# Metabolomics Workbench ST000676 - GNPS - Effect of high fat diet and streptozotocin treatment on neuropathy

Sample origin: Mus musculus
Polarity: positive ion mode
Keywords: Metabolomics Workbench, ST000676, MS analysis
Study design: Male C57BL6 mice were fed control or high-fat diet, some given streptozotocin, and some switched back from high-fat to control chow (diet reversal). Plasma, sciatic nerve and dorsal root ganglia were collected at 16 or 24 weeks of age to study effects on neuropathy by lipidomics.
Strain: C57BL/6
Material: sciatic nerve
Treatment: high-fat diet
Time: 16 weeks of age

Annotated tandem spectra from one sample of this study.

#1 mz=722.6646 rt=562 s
strong (>30%): 423.385 [C27H51O3+] 687.629 [C45H83O4+ loss of H2O + NH3] 722.662 [C45H88NO5+ (precursor)]
medium (5-30%): 339.293 [C24H37N+•] 705.635 [C45H85O5+ loss of NH3]
weak (<5%): 337.275
ID: The ion is C45H88NO5+. Class: Glycerolipids.

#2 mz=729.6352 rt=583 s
strong (>30%): 729.635 [C45H86NaO5+ (precursor)]
medium (5-30%): 339.289 [C21H39O3+] 340.295 390.276 391.284 588.546
weak (<5%): 149.131 [C11H17+] 292.292 339.170 462.296 463.295 524.483 614.557 711.494 711.567
ID: Ion formula probably C45H86NaO5+.

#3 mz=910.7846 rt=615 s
strong (>30%): 910.784 [C58H104NO6+ (precursor)]
medium (5-30%): 589.518 [C38H69O4+] 893.749
weak (<5%): 287.237 [C20H31O+] 339.292 561.480 563.501 [C36H67O4+] 575.500 [C37H67O4+] 577.520 [C37H69O4+] 587.507 597.482 599.499 [C39H67O4+] 601.516 [C39H69O4+] 603.524 611.505 [C40H67O4+] 613.518 [C40H69O4+] 615.537 [C40H71O4+] 623.503 [C41H67O4+] 625.520 [C41H69O4+] 637.514 [C42H69O4+] 651.530 [C43H71O4+] 881.760 [C57H101O6+ loss of CH3N]
ID: The ion is C58H104NO6+. Class: Glycerolipids.

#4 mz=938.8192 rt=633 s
strong (>30%): 938.816 [C60H108NO6+ (precursor)]
medium (5-30%): 591.537 617.548 [C40H73O4+] 856.746 [C55H100O6+•] 921.792 [C60H105O6+ loss of NH3]
weak (<5%): 102.128 313.253 339.288 [C21H39O3+] 353.308 593.555 600.479 623.492 623.538 625.525 637.512 639.532 [C42H71O4+] 651.537 [C43H71O4+] 855.733 931.711
ID: The ion is C60H108NO6+. Class: Glycerolipids.

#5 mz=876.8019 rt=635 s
strong (>30%): 577.516 [C37H69O4+] 603.531 [C39H71O4+] 876.798 [C55H106NO6+ (precursor)]
medium (5-30%): 265.251 [C18H33O+] 339.289 [C21H39O3+] 575.501 [C37H67O4+] 578.538 578.905 579.270 579.460 [C35H63O6+] 579.515 605.539 [C38H71NO4+•] 859.773 [C55H103O6+ loss of NH3] 874.006
weak (<5%): 239.236 [C16H31O+] 247.242 313.273 [C19H37O3+] 579.104 579.658 601.615 604.952
ID: The ion is C55H106NO6+. Class: Glycerolipids.
